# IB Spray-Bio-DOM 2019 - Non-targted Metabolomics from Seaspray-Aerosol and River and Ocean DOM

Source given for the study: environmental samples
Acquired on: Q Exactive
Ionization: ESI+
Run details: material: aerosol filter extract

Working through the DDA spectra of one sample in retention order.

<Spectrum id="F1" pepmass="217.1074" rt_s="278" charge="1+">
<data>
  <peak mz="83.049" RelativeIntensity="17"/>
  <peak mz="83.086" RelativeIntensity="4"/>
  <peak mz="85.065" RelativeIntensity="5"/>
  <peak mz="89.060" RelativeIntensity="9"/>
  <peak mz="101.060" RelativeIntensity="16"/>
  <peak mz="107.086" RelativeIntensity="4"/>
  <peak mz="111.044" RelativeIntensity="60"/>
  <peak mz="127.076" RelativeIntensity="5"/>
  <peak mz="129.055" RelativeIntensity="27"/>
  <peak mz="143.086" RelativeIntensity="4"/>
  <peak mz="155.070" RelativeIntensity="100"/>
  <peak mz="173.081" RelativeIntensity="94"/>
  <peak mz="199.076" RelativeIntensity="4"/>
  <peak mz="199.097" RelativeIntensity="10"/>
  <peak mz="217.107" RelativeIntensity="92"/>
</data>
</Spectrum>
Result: The ion is C10H17O5+.

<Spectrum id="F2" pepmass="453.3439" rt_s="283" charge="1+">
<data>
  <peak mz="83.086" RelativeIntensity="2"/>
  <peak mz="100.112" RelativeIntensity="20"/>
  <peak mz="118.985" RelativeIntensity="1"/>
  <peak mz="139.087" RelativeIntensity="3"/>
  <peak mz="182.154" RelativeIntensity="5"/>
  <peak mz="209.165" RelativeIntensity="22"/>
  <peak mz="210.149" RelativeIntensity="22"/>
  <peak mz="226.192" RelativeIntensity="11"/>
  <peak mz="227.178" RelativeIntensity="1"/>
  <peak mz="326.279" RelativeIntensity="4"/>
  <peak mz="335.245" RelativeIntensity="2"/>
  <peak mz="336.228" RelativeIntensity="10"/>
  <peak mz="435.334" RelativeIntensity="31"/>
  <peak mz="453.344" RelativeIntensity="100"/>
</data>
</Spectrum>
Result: The ion is C24H45N4O4+.

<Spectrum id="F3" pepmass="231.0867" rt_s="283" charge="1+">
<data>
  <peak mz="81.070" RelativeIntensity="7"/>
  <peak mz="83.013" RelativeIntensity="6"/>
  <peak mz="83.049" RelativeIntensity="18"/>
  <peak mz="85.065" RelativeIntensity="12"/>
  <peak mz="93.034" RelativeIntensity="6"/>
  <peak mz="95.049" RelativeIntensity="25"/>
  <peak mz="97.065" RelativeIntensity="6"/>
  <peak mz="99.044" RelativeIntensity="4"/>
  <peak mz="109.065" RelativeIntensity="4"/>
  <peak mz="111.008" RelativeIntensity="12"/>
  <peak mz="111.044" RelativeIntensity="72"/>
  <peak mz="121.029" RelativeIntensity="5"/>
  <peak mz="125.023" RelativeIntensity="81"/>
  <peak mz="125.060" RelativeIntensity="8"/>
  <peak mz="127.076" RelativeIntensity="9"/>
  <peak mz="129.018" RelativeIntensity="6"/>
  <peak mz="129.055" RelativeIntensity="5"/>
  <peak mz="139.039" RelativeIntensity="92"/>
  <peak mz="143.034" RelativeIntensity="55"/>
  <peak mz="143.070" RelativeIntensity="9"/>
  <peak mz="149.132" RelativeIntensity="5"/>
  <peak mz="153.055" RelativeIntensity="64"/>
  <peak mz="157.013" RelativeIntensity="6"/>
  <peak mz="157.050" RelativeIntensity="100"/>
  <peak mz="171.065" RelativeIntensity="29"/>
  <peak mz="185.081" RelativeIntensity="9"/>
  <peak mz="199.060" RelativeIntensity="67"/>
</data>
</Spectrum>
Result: The ion is C10H15O6+.

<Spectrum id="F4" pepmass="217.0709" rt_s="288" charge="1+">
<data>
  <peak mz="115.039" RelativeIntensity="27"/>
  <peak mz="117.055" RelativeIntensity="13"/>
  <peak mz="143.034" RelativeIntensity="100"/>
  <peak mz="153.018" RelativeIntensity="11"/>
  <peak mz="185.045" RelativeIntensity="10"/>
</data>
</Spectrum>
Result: The ion is C9H13O6+.
Candidates for C9H12O6 [M+H]+, with the chance of each: dimethyl 3,5-dioxoheptanedioate, COC(=O)CC(=O)CC(=O)CC(=O)OC: 0.44; methyl 2-[2-(2-methoxy-2-oxoethyl)-1,3-dioxol-2-yl]acetate, COC(=O)CC1(CC(=O)OC)OC=CO1: 0.13; none of these: 0.43

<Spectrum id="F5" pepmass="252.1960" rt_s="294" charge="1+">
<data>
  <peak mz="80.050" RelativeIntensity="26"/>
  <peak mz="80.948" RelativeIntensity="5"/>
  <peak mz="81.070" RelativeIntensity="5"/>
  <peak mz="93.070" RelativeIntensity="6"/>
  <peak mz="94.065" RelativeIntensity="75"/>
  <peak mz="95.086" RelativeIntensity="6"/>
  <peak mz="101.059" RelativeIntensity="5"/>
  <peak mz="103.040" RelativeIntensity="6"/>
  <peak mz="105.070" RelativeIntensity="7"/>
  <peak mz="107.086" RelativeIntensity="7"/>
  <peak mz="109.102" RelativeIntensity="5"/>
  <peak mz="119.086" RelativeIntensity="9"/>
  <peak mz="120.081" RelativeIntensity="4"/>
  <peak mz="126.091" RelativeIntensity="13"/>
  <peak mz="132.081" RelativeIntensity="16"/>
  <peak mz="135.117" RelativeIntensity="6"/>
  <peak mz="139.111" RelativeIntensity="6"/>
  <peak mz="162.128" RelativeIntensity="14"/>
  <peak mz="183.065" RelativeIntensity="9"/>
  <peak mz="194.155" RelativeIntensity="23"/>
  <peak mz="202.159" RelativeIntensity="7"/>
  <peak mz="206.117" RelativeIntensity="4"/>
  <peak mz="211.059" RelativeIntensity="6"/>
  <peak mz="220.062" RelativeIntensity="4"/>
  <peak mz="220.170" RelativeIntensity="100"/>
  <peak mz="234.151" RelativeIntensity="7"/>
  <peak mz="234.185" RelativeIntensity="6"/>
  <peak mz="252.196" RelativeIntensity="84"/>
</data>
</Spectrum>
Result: The ion is C15H26NO2+.

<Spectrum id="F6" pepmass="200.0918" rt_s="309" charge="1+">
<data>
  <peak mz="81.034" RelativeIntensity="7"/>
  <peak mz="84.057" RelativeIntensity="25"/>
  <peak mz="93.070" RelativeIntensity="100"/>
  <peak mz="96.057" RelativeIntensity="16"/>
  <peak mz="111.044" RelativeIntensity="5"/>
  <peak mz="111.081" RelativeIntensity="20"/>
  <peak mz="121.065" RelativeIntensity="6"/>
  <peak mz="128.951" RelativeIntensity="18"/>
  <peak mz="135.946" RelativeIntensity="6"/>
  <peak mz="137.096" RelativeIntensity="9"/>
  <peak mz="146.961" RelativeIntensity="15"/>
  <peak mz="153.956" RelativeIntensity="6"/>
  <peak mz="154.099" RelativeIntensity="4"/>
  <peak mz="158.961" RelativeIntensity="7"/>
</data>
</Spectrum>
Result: The ion is C9H14NO4+.

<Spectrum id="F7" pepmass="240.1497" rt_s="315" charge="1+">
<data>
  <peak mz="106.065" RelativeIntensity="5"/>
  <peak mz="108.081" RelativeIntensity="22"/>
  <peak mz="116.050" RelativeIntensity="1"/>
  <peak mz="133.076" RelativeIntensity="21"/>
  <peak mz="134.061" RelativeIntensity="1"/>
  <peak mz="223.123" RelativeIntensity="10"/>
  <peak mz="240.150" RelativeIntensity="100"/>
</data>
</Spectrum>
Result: Level 2: Ditolylguanidine | C15H17N3 | [M+H]+ | Cc1ccccc1NC(=N)Nc1ccccc1C

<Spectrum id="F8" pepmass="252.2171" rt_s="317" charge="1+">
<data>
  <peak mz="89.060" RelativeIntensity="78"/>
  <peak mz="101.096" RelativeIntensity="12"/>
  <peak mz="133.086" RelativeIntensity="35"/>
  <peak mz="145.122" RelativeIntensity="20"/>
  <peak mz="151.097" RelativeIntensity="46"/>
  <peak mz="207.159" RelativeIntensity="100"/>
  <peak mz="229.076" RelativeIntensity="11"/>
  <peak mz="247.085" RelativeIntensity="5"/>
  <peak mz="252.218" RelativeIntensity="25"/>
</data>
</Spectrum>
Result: C12H30NO4+; most likely C12H26O4 as [M+NH4]+. No structure assigned.
